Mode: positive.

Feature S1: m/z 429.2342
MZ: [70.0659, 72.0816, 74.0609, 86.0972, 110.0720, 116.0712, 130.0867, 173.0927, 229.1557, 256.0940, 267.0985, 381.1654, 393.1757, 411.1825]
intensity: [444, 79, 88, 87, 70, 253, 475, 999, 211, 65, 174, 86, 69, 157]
annotation: ["C4H8N+", "C4H10N+", "C3H8NO+", "C5H12N+", "C5H8N3+", "C5H10NO2+", "C6H12NO2+", "C7H13N2O3+", "C11H21N2O3+", "C10H14N3O5+ (loss of C9H19NO2)", "C12H15N2O5+ (loss of C7H18N2O2)", null, null, null]
Interpretation: Likely formula C19H32N4O7 ([M+H]+, ion C19H33N4O7+). RT 363 s.

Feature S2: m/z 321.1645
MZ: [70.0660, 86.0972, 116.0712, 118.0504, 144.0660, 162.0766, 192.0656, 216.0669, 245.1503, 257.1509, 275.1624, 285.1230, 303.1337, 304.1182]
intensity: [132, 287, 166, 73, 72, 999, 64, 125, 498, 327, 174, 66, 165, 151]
annotation: ["C4H8N+", "C5H12N+", "C5H10NO2+", "C4H8NO3+", "C6H10NO3+ (loss of C7H15NO4)", "C6H12NO4+ (loss of C7H13NO3)", "C10H10NO3+ (loss of C3H15NO4)", null, "C11H21N2O4+ (loss of C2H4O3)", "C12H21N2O4+ (loss of CH2O2 + H2O)", "C12H23N2O5+ (loss of CH2O2)", null, null, null]
Interpretation: Likely formula C13H24N2O7 ([M+H]+, ion C13H25N2O7+). Likely class: Carboxylic acids and derivatives. RT 363 s.

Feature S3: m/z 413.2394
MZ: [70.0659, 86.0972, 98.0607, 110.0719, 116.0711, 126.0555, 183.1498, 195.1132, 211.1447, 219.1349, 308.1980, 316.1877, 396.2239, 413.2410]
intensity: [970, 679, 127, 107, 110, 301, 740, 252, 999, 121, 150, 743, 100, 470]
annotation: ["C4H8N+", "C5H12N+", "C5H8NO+", "C5H8N3+", "C5H10NO2+", "C6H8NO2+", "C10H19N2O+", "C10H15N2O2+", "C11H19N2O2+", "C9H19N2O4+ (loss of C10H14N2O2)", "C16H26N3O3+ (loss of C3H7NO3)", "C14H26N3O5+ (loss of C5H7NO)", null, "precursor"]
Interpretation: Likely formula C19H32N4O6 ([M+H]+, ion C19H33N4O6+). Likely class: Polypeptides. RT 363 s.

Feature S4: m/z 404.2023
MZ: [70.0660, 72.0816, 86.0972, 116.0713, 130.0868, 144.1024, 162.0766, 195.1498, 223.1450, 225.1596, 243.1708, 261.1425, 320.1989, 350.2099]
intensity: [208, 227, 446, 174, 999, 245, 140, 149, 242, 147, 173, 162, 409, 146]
annotation: ["C4H8N+", "C4H10N+", "C5H12N+", "C5H10NO2+", "C6H12NO2+", "C7H14NO2+", "C6H12NO4+", "C11H19N2O+", "C12H19N2O2+ (loss of C5H11NO6)", null, "C12H23N2O3+ (loss of C5H7NO5)", null, null, null]
Interpretation: Ion C17H30N3O8+; neutral C17H29N3O8, RDBE 5; structure open. RT 364 s.

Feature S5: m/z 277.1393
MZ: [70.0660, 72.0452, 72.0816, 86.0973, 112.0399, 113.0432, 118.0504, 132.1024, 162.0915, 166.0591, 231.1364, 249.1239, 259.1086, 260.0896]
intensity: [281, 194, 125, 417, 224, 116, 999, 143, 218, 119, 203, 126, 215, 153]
annotation: ["C4H8N+", "C3H6NO+", "C4H10N+", "C5H12N+ (loss of C6H9NO6)", "C5H6NO2+ (loss of C6H15NO4)", null, "C4H8NO3+ (loss of C7H13NO3)", "C6H14NO2+ (loss of C5H7NO4)", "C10H12NO+ (loss of CH9NO5)", null, null, null, null, null]
Interpretation: Likely formula C11H20N2O6 ([M+H]+, ion C11H21N2O6+). Likely class: Carboxylic acids and derivatives. RT 364 s.

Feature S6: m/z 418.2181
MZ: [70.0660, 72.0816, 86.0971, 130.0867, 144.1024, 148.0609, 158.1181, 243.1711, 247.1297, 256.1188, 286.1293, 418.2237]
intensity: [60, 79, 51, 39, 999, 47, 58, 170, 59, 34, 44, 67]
annotation: ["C4H8N+", "C4H10N+", "C5H12N+", null, "C7H14NO2+", "C5H10NO4+", "C8H16NO2+", "C12H23N2O3+ (loss of C6H9NO5)", "C10H19N2O5+ (loss of C8H13NO3)", null, "C13H20NO6+ (loss of C5H12N2O2)", "precursor"]
Interpretation: Likely formula C18H31N3O8 ([M+H]+, ion C18H32N3O8+). RT 365 s.

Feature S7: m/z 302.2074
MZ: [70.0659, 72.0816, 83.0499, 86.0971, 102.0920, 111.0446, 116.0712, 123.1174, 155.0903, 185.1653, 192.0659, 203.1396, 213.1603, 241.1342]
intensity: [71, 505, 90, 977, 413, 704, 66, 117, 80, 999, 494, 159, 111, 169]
annotation: ["C4H8N+", "C4H10N+", "C5H7O+", "C5H12N+", "C5H12NO+", "C6H7O2+ (loss of C8H21N3O2)", "C5H10NO2+ (loss of C9H18N2O2)", "C9H15+ (loss of C5H13N3O4)", null, "C10H21N2O+ (loss of C4H7NO3)", null, "C9H19N2O3+ (loss of C5H9NO)", "C11H21N2O2+ (loss of C3H7NO2)", null]
Interpretation: Likely formula C14H27N3O4 ([M+H]+, ion C14H28N3O4+). RT 366 s.

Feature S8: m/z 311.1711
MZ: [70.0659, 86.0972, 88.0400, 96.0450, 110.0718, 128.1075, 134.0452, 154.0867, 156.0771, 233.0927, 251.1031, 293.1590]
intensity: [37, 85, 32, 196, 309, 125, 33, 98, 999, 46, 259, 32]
annotation: [null, "C5H12N+", null, "C5H6NO+", "C5H8N3+", "C7H14NO+ (loss of C7H9N3O3)", null, "C8H12NO2+ (loss of C6H11N3O2)", "C6H10N3O2+ (loss of C8H13NO2)", "C12H13N2O3+ (loss of C2H10N2O)", "C12H15N2O4+ (loss of C2H8N2)", null]
Interpretation: Likely formula C14H22N4O4 ([M+H]+, ion C14H23N4O4+). Likely class: Carboxylic acids and derivatives. RT 366 s.

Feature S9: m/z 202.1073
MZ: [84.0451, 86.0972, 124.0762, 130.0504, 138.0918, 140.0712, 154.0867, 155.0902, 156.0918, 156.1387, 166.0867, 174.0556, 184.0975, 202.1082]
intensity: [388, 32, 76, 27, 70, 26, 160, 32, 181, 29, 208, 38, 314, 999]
annotation: ["C4H6NO+ (loss of C5H10O3)", "C5H12N+ (loss of C4H4O4)", "C7H10NO+ (loss of C2H6O3)", "C5H8NO3+ (loss of C4H8O)", "C8H12NO+ (loss of CH2O2 + H2O)", "C7H10NO2+ (loss of C2H6O2)", "C8H12NO2+ (loss of CH4O2)", null, null, null, "C9H12NO2+ (loss of 2 H2O)", null, "C9H14NO3+ (loss of H2O)", "precursor"]
Interpretation: Composition C9H16NO4+; not identified further. RT 366 s.

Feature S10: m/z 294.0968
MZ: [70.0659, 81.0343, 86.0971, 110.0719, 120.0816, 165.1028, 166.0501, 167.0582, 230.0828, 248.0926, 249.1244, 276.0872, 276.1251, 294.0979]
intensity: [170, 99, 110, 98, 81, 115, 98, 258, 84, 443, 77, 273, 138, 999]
annotation: ["C4H8N+", "C5H5O+", null, null, "C8H10N+ (loss of C6H6O6)", null, "C8H8NO3+ (loss of C6H8O3)", "C8H9NO3+•", "C13H12NO3+ (loss of CH2O2 + H2O)", "C13H14NO4+ (loss of CH2O2)", null, "C14H14NO5+ (loss of H2O)", null, "precursor"]
Interpretation: Composition C14H16NO6+; not identified further. RT 366 s.

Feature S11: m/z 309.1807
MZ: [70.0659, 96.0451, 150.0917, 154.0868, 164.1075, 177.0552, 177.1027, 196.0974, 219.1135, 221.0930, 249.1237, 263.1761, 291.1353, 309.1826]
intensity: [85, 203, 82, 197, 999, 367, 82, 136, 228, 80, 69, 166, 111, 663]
annotation: ["C4H8N+", "C5H6NO+", "C9H12NO+ (loss of C7H13NO3)", "C8H12NO2+ (loss of C8H13NO2)", "C10H14NO+ (loss of C6H11NO3)", "C10H9O3+ (loss of C6H16N2O)", "C10H13N2O+ (loss of C6H12O3)", "C10H14NO3+ (loss of C6H11NO)", "C12H15N2O2+ (loss of C4H10O2)", "C11H13N2O3+ (loss of C5H12O)", "C13H17N2O3+ (loss of C3H8O)", "C15H23N2O2+ (loss of CH2O2)", null, "precursor"]
Interpretation: Best ion formula, uncertain: C16H25N2O4+. RT 367 s.

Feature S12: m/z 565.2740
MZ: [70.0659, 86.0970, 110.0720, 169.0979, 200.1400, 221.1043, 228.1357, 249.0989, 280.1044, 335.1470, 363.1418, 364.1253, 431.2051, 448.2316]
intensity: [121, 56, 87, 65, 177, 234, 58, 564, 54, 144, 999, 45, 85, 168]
annotation: ["C4H8N+", "C5H12N+", "C5H8N3+", "C8H13N2O2+", "C9H18N3O2+", "C10H13N4O2+", "C10H18N3O3+", null, null, null, "C15H19N6O5+", null, "C20H27N6O5+ (loss of C4H10N2O3)", "C20H30N7O5+ (loss of C4H7NO3)"]
Interpretation: Likely formula C24H36N8O8 ([M+H]+, ion C24H37N8O8+). Likely class: Polypeptides. RT 367 s.

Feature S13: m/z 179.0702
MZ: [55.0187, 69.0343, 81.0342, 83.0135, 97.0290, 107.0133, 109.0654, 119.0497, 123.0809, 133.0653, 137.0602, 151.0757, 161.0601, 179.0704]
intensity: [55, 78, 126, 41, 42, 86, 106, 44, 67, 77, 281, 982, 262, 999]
annotation: ["C3H3O+ (loss of C7H8O2)", "C4H5O+ (loss of C6H6O2)", "C5H5O+ (loss of C5H6O2)", "C4H3O2+ (loss of C6H8O)", "C5H5O2+ (loss of C5H6O)", null, "C7H9O+ (loss of C3H2O2)", "C8H7O+ (loss of C2H4O2)", "C8H11O+ (loss of C2O2)", "C9H9O+ (loss of CH2O2)", "C8H9O2+ (loss of C2H2O)", "C9H11O2+ (loss of CO)", "C10H9O2+ (loss of H2O)", "precursor"]
Interpretation: Composition C10H11O3+; not identified further. RT 367 s.

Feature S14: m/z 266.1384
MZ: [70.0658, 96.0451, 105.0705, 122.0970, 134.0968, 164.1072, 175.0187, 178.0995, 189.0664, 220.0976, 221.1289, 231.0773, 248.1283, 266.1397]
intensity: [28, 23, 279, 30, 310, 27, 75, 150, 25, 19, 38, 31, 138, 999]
annotation: ["C4H8N+ (loss of C10H12O4)", "C5H6NO+ (loss of C9H14O3)", "C8H9+ (loss of C6H11NO4)", "C8H12N+ (loss of C6H8O4)", "C9H12N+ (loss of C5H8O4)", "C10H14NO+ (loss of C4H6O3)", null, "C11H14O2+•", null, "C12H14NO3+ (loss of C2H6O)", null, null, "C14H18NO3+ (loss of H2O)", "precursor"]
Interpretation: Composition C14H20NO4+; not identified further. RT 367 s.

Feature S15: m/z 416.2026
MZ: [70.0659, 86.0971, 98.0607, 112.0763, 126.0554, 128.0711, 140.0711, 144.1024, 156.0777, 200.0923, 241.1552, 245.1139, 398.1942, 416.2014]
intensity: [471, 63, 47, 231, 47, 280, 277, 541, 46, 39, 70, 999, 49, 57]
annotation: ["C4H8N+", "C5H12N+", "C5H8NO+", "C6H10NO+", "C6H8NO2+", "C6H10NO2+", "C7H10NO2+", "C7H14NO2+", "C6H10N3O2+", null, "C12H21N2O3+ (loss of C6H9NO5)", "C10H17N2O5+ (loss of C8H13NO3)", "C18H28N3O7+ (loss of H2O)", "precursor"]
Interpretation: Likely formula C18H29N3O8 ([M+H]+, ion C18H30N3O8+). RT 368 s.

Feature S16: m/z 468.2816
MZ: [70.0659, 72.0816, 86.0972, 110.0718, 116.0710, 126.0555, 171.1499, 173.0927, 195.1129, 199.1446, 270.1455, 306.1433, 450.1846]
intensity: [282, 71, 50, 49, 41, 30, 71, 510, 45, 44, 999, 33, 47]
annotation: ["C4H8N+", "C4H10N+", "C5H12N+", "C5H8N3+", "C5H10NO2+", null, "C9H19N2O+", "C7H13N2O3+", "C10H15N2O2+", "C10H19N2O2+", "C12H20N3O4+ (loss of C10H18N2O2)", null, null]
Interpretation: Likely formula C22H37N5O6 ([M+H]+, ion C22H38N5O6+). Likely class: Polypeptides. RT 368 s.
Structure candidates for C22H37N5O6 [M+H]+, most likely first: CC(C)C(N)C(=O)NC(C(=O)N1CCCC1C(=O)N1CCCC1C(=O)NCC(=O)O)C(C)C (in silico): 0.20; something else: 0.80

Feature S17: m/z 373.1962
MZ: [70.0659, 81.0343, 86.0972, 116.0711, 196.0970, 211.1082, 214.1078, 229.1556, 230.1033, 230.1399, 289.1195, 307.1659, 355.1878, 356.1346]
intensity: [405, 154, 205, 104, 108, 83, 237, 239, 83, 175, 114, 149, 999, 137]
annotation: ["C4H8N+", "C5H5O+", "C5H12N+", "C5H10NO2+", "C10H14NO3+ (loss of C7H15NO4)", "C10H15N2O3+ (loss of C7H14O4)", "C10H16NO4+ (loss of C7H13NO3)", "C11H21N2O3+ (loss of C6H8O4)", "C10H16NO5+ (loss of C7H13NO2)", "C11H20NO4+ (loss of C6H9NO3)", "C15H17N2O4+ (loss of C2H12O3)", "C16H23N2O4+ (loss of CH6O3)", "C17H27N2O6+ (loss of H2O)", null]
Interpretation: Likely formula C17H28N2O7 ([M+H]+, ion C17H29N2O7+). RT 368 s.

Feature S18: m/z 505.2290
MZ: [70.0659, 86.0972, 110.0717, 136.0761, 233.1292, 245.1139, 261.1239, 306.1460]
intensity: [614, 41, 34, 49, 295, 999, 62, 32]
annotation: ["C4H8N+", "C5H12N+", null, "C8H10NO+", "C13H17N2O2+", "C10H17N2O5+", "C14H17N2O3+", null]
Interpretation: Likely formula C24H32N4O8 ([M+H]+, ion C24H33N4O8+). Likely class: Polypeptides. RT 368 s.
Structure candidates for C24H32N4O8 [M+H]+, most likely first: O=C(O)CCC(NC(=O)C1CCCN1C(=O)C(Cc1ccc(O)cc1)NC(=O)C1CCCN1)C(=O)O (in silico): 0.16; something else: 0.84

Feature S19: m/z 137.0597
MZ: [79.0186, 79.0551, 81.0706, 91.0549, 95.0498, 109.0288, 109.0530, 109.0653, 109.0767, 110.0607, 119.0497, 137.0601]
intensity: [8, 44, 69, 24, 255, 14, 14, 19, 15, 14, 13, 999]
annotation: [null, "C6H7+ (loss of C2H2O2)", "C6H9+ (loss of C2O2)", "C7H7+ (loss of CH2O2)", "C6H7O+ (loss of C2H2O)", "C6H5O2+ (loss of C2H4)", null, "C7H9O+ (loss of CO)", null, null, "C8H7O+ (loss of H2O)", "precursor"]
Interpretation: Composition C8H9O2+; not identified further. RT 368 s.

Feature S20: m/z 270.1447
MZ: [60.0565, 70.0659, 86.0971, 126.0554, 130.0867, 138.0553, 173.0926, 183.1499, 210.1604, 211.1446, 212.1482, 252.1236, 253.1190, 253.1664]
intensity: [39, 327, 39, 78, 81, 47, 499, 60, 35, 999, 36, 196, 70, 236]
annotation: [null, "C4H8N+", null, "C6H8NO2+ (loss of C6H12N2O2)", "C6H12NO2+ (loss of C6H8N2O2)", "C7H8NO2+ (loss of C5H12N2O2)", "C7H13N2O3+ (loss of C5H7NO)", "C10H19N2O+ (loss of C2HNO3)", null, "C11H19N2O2+ (loss of CHNO2)", null, null, "C12H17N2O4+ (loss of NH3)", null]
Interpretation: Composition C12H20N3O4+; not identified further. RT 369 s.

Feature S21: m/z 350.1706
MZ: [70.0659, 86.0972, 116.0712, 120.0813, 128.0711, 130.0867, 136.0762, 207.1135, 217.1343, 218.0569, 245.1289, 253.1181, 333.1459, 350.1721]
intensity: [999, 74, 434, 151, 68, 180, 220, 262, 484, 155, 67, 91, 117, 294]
annotation: ["C4H8N+", "C5H12N+", "C5H10NO2+", "C8H10N+", "C6H10NO2+", "C6H12NO2+", "C8H10NO+", "C11H15N2O2+ (loss of C6H9NO3)", "C13H17N2O+ (loss of C4H7NO4)", "C10H8N3O3+ (loss of C7H16O2)", "C14H17N2O2+ (loss of C3H7NO3)", null, "C17H21N2O5+ (loss of NH3)", "precursor"]
Interpretation: Composition C17H24N3O5+; not identified further. RT 369 s.

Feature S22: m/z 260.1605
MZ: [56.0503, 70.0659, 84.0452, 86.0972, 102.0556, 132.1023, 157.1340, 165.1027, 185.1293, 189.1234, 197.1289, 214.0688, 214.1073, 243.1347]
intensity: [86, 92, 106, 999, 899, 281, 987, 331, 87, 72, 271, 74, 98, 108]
annotation: ["C3H6N+", "C4H8N+ (loss of C7H14N2O4)", "C4H6NO+ (loss of C7H16N2O3)", "C5H12N+ (loss of C6H10N2O4)", "C4H8NO2+ (loss of C7H14N2O2)", "C6H14NO2+ (loss of C5H8N2O2)", "C8H17N2O+ (loss of C3H5NO3)", "C9H13N2O+ (loss of C2H9NO3)", "C9H17N2O2+ (loss of C2H5NO2)", "C8H17N2O3+ (loss of C3H5NO)", "C10H17N2O2+ (loss of CH5NO2)", null, null, "C11H19N2O4+ (loss of NH3)"]
Interpretation: Likely formula C11H21N3O4 ([M+H]+, ion C11H22N3O4+). RT 369 s.

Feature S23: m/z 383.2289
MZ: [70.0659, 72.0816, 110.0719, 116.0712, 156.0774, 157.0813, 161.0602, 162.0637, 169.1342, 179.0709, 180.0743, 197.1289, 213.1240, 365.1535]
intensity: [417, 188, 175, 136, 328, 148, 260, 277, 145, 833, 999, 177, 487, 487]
annotation: ["C4H8N+", "C4H10N+", "C5H8N3+", "C5H10NO2+", "C6H10N3O2+", null, "C10H9O2+", null, "C9H17N2O+", "C10H11O3+", null, "C10H17N2O2+ (loss of C8H14N2O3)", "C10H17N2O3+ (loss of C8H14N2O2)", null]
Interpretation: Likely formula C18H30N4O5 ([M+H]+, ion C18H31N4O5+). Likely class: Polypeptides. RT 370 s.

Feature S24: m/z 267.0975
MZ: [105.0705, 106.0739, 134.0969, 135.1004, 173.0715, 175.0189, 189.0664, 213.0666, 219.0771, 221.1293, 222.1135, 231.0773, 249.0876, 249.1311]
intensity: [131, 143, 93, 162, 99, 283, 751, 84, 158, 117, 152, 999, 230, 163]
annotation: ["C8H9+ (loss of C4H6N2O5)", null, "C9H12N+ (loss of C3H3NO5)", null, "C10H9N2O+ (loss of C2H6O4)", null, "C10H9N2O2+ (loss of C2H6O3)", "C12H9N2O2+ (loss of 3 H2O)", "C11H11N2O3+ (loss of CH4O2)", null, null, "C12H11N2O3+ (loss of 2 H2O)", "C12H13N2O4+ (loss of H2O)", null]
Interpretation: Likely formula C12H14N2O5 ([M+H]+, ion C12H15N2O5+). RT 370 s.

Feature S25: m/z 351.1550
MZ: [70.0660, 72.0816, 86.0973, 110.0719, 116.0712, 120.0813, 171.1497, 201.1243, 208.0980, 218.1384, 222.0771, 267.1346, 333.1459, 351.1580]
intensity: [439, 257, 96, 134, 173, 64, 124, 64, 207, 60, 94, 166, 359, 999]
annotation: ["C4H8N+", "C4H10N+", "C5H12N+", null, "C5H10NO2+", "C8H10N+", "C9H19N2O+ (loss of C8H4O5)", "C9H17N2O3+ (loss of C8H6O3)", "C11H14NO3+ (loss of C6H9NO3)", null, "C11H12NO4+ (loss of C6H11NO2)", "C13H19N2O4+ (loss of C4H4O2)", "C17H21N2O5+ (loss of H2O)", "precursor"]
Interpretation: Best ion formula, uncertain: C17H23N2O6+. Likely class: Carboxylic acids and derivatives. RT 370 s.

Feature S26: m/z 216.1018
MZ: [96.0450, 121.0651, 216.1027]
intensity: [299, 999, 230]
annotation: ["C5H6NO+ (loss of C8H8O)", "C8H9O+ (loss of C5H5NO)", "precursor"]
Interpretation: Composition C13H14NO2+; not identified further. RT 371 s.

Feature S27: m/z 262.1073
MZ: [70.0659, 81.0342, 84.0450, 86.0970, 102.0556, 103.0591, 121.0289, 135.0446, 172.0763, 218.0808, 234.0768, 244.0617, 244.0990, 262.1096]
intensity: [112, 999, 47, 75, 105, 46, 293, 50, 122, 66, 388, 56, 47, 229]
annotation: ["C4H8N+ (loss of C10H8O4)", "C5H5O+ (loss of C9H11NO3)", "C4H6NO+ (loss of C10H10O3)", null, "C4H8NO2+ (loss of C10H8O2)", null, "C7H5O2+ (loss of C7H11NO2)", "C8H7O2+ (loss of C6H9NO2)", "C11H10NO+ (loss of C3H6O3)", null, "C12H12NO4+ (loss of C2H4)", null, null, "precursor"]
Interpretation: Composition C14H16NO4+; not identified further. RT 371 s.

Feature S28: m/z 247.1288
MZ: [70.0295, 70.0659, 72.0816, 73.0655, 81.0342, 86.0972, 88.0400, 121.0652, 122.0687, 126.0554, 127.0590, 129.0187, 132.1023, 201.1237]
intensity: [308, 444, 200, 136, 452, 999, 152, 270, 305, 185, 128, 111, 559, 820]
annotation: ["C3H4NO+ (loss of C7H15NO4)", "C4H8N+ (loss of C6H11NO5)", "C4H10N+ (loss of C6H9NO5)", "C4H9O+ (loss of C6H10N2O4)", "C5H5O+ (loss of C5H14N2O4)", "C5H12N+ (loss of C5H7NO5)", "C3H6NO2+ (loss of C7H13NO3)", "C8H9O+ (loss of C2H10N2O4)", null, "C6H8NO2+ (loss of C4H11NO3)", null, "C5H5O4+ (loss of C5H14N2O)", "C6H14NO2+ (loss of C4H5NO3)", "C9H17N2O3+ (loss of CH2O2)"]
Interpretation: Likely formula C10H18N2O5 ([M+H]+, ion C10H19N2O5+). RT 371 s.
Structure candidates for C10H18N2O5 [M+H]+, most likely first: Asp-Ile, CCC(C)C(NC(=O)C(N)CC(=O)O)C(=O)O: 0.19; aspartylleucine, CC(C)CC(NC(=O)C(N)CC(=O)O)C(=O)O: 0.08; beta-Aspartylleucine, CC(C)CC(NC(=O)CC(N)C(=O)O)C(=O)O: 0.05; something else: 0.68

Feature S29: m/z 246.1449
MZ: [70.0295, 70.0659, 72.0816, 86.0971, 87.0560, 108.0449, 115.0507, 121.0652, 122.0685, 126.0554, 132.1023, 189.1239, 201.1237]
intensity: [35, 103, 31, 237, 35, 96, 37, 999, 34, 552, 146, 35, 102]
annotation: [null, "C4H8N+ (loss of C6H12N2O4)", null, "C5H12N+ (loss of C5H8N2O4)", null, "C6H6NO+ (loss of C4H14N2O3)", null, "C8H9O+ (loss of C2H11N3O3)", null, "C6H8NO2+ (loss of C4H12N2O2)", "C6H14NO2+ (loss of C4H6N2O2)", null, "C9H17N2O3+ (loss of CH3NO)"]
Interpretation: Likely formula C10H19N3O4 ([M+H]+, ion C10H20N3O4+). RT 371 s.

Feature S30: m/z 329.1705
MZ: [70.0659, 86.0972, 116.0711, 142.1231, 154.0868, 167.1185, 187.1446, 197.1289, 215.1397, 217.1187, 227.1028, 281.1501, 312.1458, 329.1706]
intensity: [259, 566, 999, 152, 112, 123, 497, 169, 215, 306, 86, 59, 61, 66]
annotation: ["C4H8N+", "C5H12N+", "C5H10NO2+", "C8H16NO+ (loss of C7H9NO5)", "C8H12NO2+ (loss of C7H13NO4)", "C9H15N2O+ (loss of C6H10O5)", "C9H19N2O2+ (loss of C6H6O4)", "C10H17N2O2+ (loss of C5H8O4)", "C10H19N2O3+ (loss of C5H6O3)", "C9H17N2O4+ (loss of C6H8O2)", "C10H15N2O4+ (loss of C5H10O2)", "C14H21N2O4+ (loss of CH4O2)", "C15H22NO6+ (loss of NH3)", "precursor"]
Interpretation: Likely formula C15H24N2O6 ([M+H]+, ion C15H25N2O6+). Likely class: Carboxylic acids and derivatives. RT 371 s.

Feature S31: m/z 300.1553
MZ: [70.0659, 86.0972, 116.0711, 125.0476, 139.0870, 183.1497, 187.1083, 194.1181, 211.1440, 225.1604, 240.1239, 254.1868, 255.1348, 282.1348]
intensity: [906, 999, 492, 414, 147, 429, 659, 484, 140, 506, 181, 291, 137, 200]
annotation: ["C4H8N+", "C5H12N+", "C5H10NO2+ (loss of C8H12N2O3)", "C6H7NO2+•", "C7H11N2O+ (loss of C6H11NO4)", "C10H19N2O+ (loss of C3H3NO4)", "C8H15N2O3+ (loss of C5H7NO2)", "C11H16NO2+ (loss of C2H6N2O3)", null, "C12H21N2O2+ (loss of CHNO3)", "C12H18NO4+ (loss of CH4N2O)", null, "C12H19N2O4+ (loss of CH3NO)", null]
Interpretation: Best ion formula, uncertain: C13H22N3O5+. RT 371 s.

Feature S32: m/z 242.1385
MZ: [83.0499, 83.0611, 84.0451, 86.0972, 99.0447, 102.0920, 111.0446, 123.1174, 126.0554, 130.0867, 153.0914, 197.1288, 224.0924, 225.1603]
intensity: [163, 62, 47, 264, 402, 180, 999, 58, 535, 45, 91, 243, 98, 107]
annotation: ["C5H7O+ (loss of C7H13NO3)", null, "C4H6NO+ (loss of C8H14O3)", "C5H12N+ (loss of C7H8O4)", "C5H7O2+ (loss of C7H13NO2)", "C5H12NO+ (loss of C7H8O3)", "C6H7O2+ (loss of C6H13NO2)", "C9H15+ (loss of C3H5NO4)", "C6H8NO2+ (loss of C6H12O2)", "C6H12NO2+ (loss of C6H8O2)", "C9H13O2+ (loss of C3H7NO2)", null, null, null]
Interpretation: Likely formula C12H19NO4 ([M+H]+, ion C12H20NO4+). Likely class: Carboxylic acids and derivatives. RT 372 s.

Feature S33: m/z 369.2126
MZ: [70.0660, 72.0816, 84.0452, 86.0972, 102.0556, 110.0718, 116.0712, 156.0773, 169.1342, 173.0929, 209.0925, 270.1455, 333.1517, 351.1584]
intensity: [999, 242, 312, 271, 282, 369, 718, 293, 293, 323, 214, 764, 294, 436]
annotation: ["C4H8N+", "C4H10N+", "C4H6NO+", "C5H12N+", "C4H8NO2+", "C5H8N3+", "C5H10NO2+", "C6H10N3O2+", "C9H17N2O+", "C7H13N2O3+ (loss of C10H16N2O2)", "C10H13N2O3+ (loss of C7H16N2O2)", "C12H20N3O4+ (loss of C5H9NO)", null, null]
Interpretation: Likely formula C17H28N4O5 ([M+H]+, ion C17H29N4O5+). Likely class: Polypeptides. RT 372 s.

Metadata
Source given for the study: cereal vinegar sediment (food)
Instrument: Q Exactive HF-X
Material: cereal vinegar sediment
Method: positive mode, HSS T3, Q Exactive HF-X
Extract: 80% methanol
Study: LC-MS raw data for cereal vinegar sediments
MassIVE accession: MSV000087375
